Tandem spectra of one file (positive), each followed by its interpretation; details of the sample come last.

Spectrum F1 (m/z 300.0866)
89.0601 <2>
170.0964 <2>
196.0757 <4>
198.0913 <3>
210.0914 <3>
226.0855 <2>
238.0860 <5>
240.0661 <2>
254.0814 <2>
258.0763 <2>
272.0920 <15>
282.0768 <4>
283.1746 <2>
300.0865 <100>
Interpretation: The ion is C16H14NO5+. (p = 1.00). tR 5.1 min.
Peak formulas, by exact mass: 170.0964: C12H12N+ | 196.0757: C13H10NO+ | 198.0913: C13H12NO+ | 210.0914: C14H12NO+ | 238.0860: C15H12NO2+ | 240.0661: C14H10NO3+ | 254.0814: C15H12NO3+ | 258.0763: C14H12NO4+ | 272.0920: C15H14NO4+ | 282.0768: C16H12NO4+ | 300.0865: precursor

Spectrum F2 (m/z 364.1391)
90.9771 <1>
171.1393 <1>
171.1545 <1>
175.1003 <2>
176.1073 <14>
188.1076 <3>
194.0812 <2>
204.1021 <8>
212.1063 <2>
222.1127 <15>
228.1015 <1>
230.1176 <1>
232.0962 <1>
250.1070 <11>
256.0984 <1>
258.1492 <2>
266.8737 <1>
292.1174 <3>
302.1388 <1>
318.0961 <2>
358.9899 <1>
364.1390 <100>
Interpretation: The ion is C18H22NO7+. (p = 0.95). tR 5.1 min.
Peak formulas, by exact mass: 175.1003: C11H13NO+• | 176.1073: C11H14NO+ | 188.1076: C12H14NO+ | 194.0812: C10H12NO3+ | 204.1021: C12H14NO2+ | 222.1127: C12H16NO3+ | 228.1015: C14H14NO2+ | 230.1176: C14H16NO2+ | 232.0962: C13H14NO3+ | 250.1070: C13H16NO4+ | 258.1492: C16H20NO2+ | 302.1388: C17H20NO4+ | 364.1390: precursor

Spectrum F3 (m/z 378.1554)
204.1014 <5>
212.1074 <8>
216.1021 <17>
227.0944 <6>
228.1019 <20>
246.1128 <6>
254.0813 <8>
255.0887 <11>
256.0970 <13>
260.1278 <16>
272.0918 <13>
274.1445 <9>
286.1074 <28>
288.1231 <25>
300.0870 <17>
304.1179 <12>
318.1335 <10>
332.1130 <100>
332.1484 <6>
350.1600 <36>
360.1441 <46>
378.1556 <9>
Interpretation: Ion C19H24NO7+, likely [M+H]+ of C19H23NO7; structure open. (p = 0.88). tR 5.3 min.
Peak formulas, by exact mass: 204.1014: C12H14NO2+ | 212.1074: C14H14NO+ | 216.1021: C13H14NO2+ | 228.1019: C14H14NO2+ | 246.1128: C14H16NO3+ | 255.0887: C15H13NO3+• | 256.0970: C15H14NO3+ | 260.1278: C15H18NO3+ | 272.0918: C15H14NO4+ | 274.1445: C16H20NO3+ | 286.1074: C16H16NO4+ | 288.1231: C16H18NO4+ | 300.0870: C16H14NO5+ | 304.1179: C16H18NO5+ | 318.1335: C17H20NO5+ | 332.1130: C17H18NO6+ | 350.1600: C18H24NO6+ | 360.1441: C19H22NO6+ | 378.1556: precursor

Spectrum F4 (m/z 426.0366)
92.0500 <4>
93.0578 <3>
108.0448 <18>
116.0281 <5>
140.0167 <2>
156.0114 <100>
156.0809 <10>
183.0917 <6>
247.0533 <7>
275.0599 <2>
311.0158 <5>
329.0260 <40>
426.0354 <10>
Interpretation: Ion C15H16N5O4S3+, likely [M+H]+ of C15H15N5O4S3; structure open. (p = 1.00). tR 5.3 min.
Possible structures for C15H15N5O4S3 [M+H]+ (probability): Cc1nnc(NS(=O)(=O)c2ccc(NS(=O)(=O)c3ccc(N)cc3)cc2)s1 (in silico) 0.22 | other 0.78
Peak formulas, by exact mass: 92.0500: C6H6N+ | 108.0448: C6H6NO+ | 116.0281: C3H6N3S+ | 156.0114: C6H6NO2S+ | 156.0809: C11H10N+ | 247.0533: C12H11N2O2S+ | 311.0158: C12H11N2O4S2+ | 329.0260: C10H11N5O4S2+• | 426.0354: precursor

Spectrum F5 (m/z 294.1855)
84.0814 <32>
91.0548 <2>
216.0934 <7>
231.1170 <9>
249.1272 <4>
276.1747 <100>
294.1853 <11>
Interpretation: Ion C20H24NO+, likely [M+H]+ of C20H23NO; structure open. Likely class: Dibenzocycloheptenes. (p = 1.00). tR 5.4 min.
Possible structures for C20H23NO [M+H]+ (probability): E-10-Hydroxyamitriptyline, CN(C)CCC=C1c2ccccc2CC(O)c2ccccc21 0.30 | CN(C)CCCC1(O)c2ccccc2C=Cc2ccccc21 0.23 | CN(C)CC(O)C=C1c2ccccc2CCc2ccccc21 0.17 | CN(C)CCCC1(O)C=c2ccccc2=Cc2ccccc21 0.12 | other 0.18
Peak formulas, by exact mass: 84.0814: C5H10N+ | 231.1170: C18H15+ | 276.1747: C20H22N+ | 294.1853: precursor

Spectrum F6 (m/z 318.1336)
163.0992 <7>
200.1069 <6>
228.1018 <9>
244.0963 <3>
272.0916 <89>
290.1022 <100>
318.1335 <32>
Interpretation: Ion formula probably C17H20NO5+. (p = 0.90). tR 5.4 min.
Peak formulas, by exact mass: 200.1069: C13H14NO+ | 228.1018: C14H14NO2+ | 272.0916: C15H14NO4+ | 290.1022: C15H16NO5+ | 318.1335: precursor

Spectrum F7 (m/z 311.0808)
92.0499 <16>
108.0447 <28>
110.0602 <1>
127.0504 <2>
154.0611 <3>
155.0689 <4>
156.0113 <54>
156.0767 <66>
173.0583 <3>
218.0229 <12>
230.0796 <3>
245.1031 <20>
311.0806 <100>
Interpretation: [M+H]+ of Sulfadimethoxine (C12H14N4O4S); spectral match. c1(NS(=O)(=O)c2ccc(N)cc2)cc(OC)nc(OC)n1. tR 5.4 min.
Peak formulas, by exact mass: 92.0499: C6H6N+ (piece *c1ccc(N)cc1) | 108.0447: C6H6NO+ | 110.0602: C6H8NO+ | 127.0504: C5H7N2O2+ | 154.0611: C6H8N3O2+ (piece *Nc1cc(OC)nc(OC)n1) | 156.0113: C6H6NO2S+ (piece *S(=O)(=O)c1ccc(N)cc1) | 156.0767: C6H10N3O2+ (piece *Nc1cc(OC)nc(OC)n1) | 218.0229: C6H8N3O4S+ (piece *S(=O)(=O)Nc1cc(OC)nc(OC)n1) | 245.1031: C12H13N4O2+ | 311.0806: precursor

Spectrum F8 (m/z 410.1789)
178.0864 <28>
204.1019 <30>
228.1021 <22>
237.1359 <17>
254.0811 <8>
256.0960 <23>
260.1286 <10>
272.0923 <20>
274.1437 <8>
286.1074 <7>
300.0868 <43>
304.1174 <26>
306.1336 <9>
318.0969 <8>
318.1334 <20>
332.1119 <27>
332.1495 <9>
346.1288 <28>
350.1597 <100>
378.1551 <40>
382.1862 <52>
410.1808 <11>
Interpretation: Unknown. tR 5.4 min.

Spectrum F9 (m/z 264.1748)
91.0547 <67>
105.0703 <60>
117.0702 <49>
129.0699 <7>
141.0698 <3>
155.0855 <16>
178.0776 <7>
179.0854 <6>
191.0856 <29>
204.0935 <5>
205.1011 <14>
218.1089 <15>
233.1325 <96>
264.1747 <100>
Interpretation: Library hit: Nortriptyline; C19H21N; [M+H]+; CNCCC=C1c2ccccc2CCc2ccccc21. Stereochemistry is not determined. (Benzenoids / Dibenzocycloheptenes). tR 5.7 min.
Peak formulas, by exact mass: 91.0547: C7H7+ benzyl/tropylium | 105.0703: C8H9+ | 117.0702: C9H9+ | 129.0699: C10H9+ | 141.0698: C11H9+ | 155.0855: C12H11+ | 179.0854: C14H11+ | 191.0856: C15H11+ | 205.1011: C16H13+ (piece *C=C1c2ccccc2CCc2ccccc21) | 218.1089: C17H14+• | 233.1325: C18H17+ | 264.1747: precursor

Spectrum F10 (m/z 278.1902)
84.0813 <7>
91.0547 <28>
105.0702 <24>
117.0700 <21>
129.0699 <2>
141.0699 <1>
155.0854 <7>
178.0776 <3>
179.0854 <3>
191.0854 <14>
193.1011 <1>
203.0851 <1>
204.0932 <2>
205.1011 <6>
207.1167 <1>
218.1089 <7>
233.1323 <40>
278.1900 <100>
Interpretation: Neutral formula C20H23N ([M+H]+); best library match Amitriptyline, SMILES CN(C)CCC=C1c2ccccc2CCc2ccccc21. Stereochemistry is not determined. (Benzenoids / Dibenzocycloheptenes). tR 5.7 min.
Peak formulas, by exact mass: 84.0813: C5H10N+ | 91.0547: C7H7+ benzyl/tropylium | 105.0702: C8H9+ | 117.0700: C9H9+ | 129.0699: C10H9+ | 141.0699: C11H9+ | 155.0854: C12H11+ | 179.0854: C14H11+ | 191.0854: C15H11+ | 193.1011: C15H13+ | 205.1011: C16H13+ (piece *C=C1c2ccccc2CCc2ccccc21) | 207.1167: C16H15+ (piece *C=C1c2ccccc2CCc2ccccc21) | 218.1089: C17H14+• | 233.1323: C18H17+ | 278.1900: precursor

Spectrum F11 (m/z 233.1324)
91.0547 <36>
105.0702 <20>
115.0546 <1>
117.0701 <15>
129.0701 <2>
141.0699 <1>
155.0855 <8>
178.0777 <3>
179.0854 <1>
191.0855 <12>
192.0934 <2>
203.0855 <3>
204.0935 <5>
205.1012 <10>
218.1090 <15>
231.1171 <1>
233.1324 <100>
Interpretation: The ion is C18H17+. Possibly formed in the source. (p = 1.00). tR 5.8 min.
Peak formulas, by exact mass: 91.0547: C7H7+ | 105.0702: C8H9+ | 117.0701: C9H9+ | 129.0701: C10H9+ | 155.0855: C12H11+ | 191.0855: C15H11+ | 203.0855: C16H11+ | 204.0935: C16H12+• | 205.1012: C16H13+ | 218.1090: C17H14+• | 233.1324: precursor

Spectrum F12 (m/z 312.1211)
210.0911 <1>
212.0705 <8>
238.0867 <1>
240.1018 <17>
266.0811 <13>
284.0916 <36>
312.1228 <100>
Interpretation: Not annotated. tR 5.8 min.

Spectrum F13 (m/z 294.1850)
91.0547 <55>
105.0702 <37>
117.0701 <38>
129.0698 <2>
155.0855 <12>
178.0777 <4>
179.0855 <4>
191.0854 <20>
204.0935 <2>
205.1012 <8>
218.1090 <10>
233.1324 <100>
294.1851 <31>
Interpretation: The ion is C20H24NO+. Likely class: Dibenzocycloheptenes. (p = 1.00). tR 5.8 min.
Peak formulas, by exact mass: 91.0547: C7H7+ | 105.0702: C8H9+ | 117.0701: C9H9+ | 155.0855: C12H11+ | 191.0854: C15H11+ | 205.1012: C16H13+ | 218.1090: C17H14+• | 233.1324: C18H17+ | 294.1851: precursor

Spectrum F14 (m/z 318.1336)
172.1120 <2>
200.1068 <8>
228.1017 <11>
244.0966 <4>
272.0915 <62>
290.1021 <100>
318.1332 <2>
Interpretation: Ion C17H20NO5+, likely [M+H]+ of C17H19NO5; structure open. (p = 0.86). tR 5.8 min.
Peak formulas, by exact mass: 200.1068: C13H14NO+ | 228.1017: C14H14NO2+ | 272.0915: C15H14NO4+ | 290.1021: C15H16NO5+ | 318.1332: precursor

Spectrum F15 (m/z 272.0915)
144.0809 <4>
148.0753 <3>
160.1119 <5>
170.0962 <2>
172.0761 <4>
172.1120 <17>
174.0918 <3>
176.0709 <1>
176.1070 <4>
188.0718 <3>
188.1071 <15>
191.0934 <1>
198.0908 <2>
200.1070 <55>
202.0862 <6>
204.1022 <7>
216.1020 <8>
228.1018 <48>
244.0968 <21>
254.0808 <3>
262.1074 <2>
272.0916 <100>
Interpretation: The ion is C15H14NO4+. (p = 0.99). tR 5.8 min.
Peak formulas, by exact mass: 144.0809: C10H10N+ | 148.0753: C9H10NO+ | 172.0761: C11H10NO+ | 172.1120: C12H14N+ | 174.0918: C11H12NO+ | 188.0718: C11H10NO2+ | 188.1071: C12H14NO+ | 200.1070: C13H14NO+ | 202.0862: C12H12NO2+ | 216.1020: C13H14NO2+ | 228.1018: C14H14NO2+ | 244.0968: C14H14NO3+ | 254.0808: C15H12NO3+ | 272.0916: precursor

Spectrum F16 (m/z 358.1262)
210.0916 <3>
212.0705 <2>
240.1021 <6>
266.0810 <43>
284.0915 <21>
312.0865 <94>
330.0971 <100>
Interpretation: No confident match or formula. tR 5.8 min.

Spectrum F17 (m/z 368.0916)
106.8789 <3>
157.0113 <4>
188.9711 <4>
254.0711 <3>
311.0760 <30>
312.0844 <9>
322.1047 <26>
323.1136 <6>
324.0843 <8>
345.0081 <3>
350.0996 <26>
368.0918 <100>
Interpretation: Unknown. tR 5.9 min.

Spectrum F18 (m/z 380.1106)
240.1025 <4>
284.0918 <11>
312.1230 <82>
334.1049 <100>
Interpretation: The ion is C19H19NNaO6+. Another ion of the same compound would help confirm this. (p = 0.93). tR 5.9 min.
Peak formulas, by exact mass: 240.1025: C15H14NO2+ | 284.0918: C16H14NO4+ | 312.1230: C18H18NO4+ | 334.1049: C18H17NNaO4+

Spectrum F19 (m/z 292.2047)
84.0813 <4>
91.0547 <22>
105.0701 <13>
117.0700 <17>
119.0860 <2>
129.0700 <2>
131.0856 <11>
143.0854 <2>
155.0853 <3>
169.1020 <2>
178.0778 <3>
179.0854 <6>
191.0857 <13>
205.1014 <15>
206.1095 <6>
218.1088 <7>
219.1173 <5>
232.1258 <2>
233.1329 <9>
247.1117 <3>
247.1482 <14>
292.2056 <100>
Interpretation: Ion C21H26N+, likely [M+H]+ of C21H25N; structure open. (p = 1.00). tR 5.9 min.
Possible structures for C21H25N [M+H]+ (probability): Melitracen, CN(C)CCC=C1c2ccccc2C(C)(C)c2ccccc21 0.30 | CN(C)CCCC12CCC(c3ccccc31)c1ccccc12 0.09 | CC1Cc2ccccc2C(=CCCN(C)C)c2ccccc21 0.07 | CNCCCCC12CCC(c3ccccc31)c1ccccc12 (in silico) 0.04 | other 0.50
Peak formulas, by exact mass: 84.0813: C5H10N+ | 91.0547: C7H7+ | 105.0701: C8H9+ | 117.0700: C9H9+ | 119.0860: C9H11+ | 129.0700: C10H9+ | 131.0856: C10H11+ | 143.0854: C11H11+ | 155.0853: C12H11+ | 169.1020: C13H13+ | 178.0778: C14H10+• | 179.0854: C14H11+ | 191.0857: C15H11+ | 205.1014: C16H13+ | 206.1095: C16H14+• | 218.1088: C17H14+• | 219.1173: C17H15+ | 233.1329: C18H17+ | 247.1482: C19H19+ | 292.2056: precursor

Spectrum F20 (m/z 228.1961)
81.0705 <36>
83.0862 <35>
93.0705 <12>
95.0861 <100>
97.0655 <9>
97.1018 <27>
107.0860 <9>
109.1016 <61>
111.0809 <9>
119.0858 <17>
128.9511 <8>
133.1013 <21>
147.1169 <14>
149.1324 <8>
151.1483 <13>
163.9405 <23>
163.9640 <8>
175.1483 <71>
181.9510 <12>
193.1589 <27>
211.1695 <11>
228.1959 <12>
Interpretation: The ion is C13H26NO2+. Likely class: Fatty Acyls. (p = 1.00). tR 6.0 min.
Peak formulas, by exact mass: 81.0705: C6H9+ | 83.0862: C6H11+ | 93.0705: C7H9+ | 95.0861: C7H11+ | 97.0655: C6H9O+ | 97.1018: C7H13+ | 107.0860: C8H11+ | 109.1016: C8H13+ | 111.0809: C7H11O+ | 119.0858: C9H11+ | 133.1013: C10H13+ | 147.1169: C11H15+ | 149.1324: C11H17+ | 151.1483: C11H19+ | 175.1483: C13H19+ | 193.1589: C13H21O+ | 211.1695: C13H23O2+ | 228.1959: precursor

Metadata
Acquired on: Q Exactive
Preparation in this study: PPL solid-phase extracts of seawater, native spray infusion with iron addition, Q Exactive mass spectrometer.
Run type: pooled QC
Method: native spray with iron addition, Q Exactive
Project: CCE 2017 Functional Metabolomics (Native Spray - Iron Addition)
Keywords: DOM, Ocean, Siderophores
MassIVE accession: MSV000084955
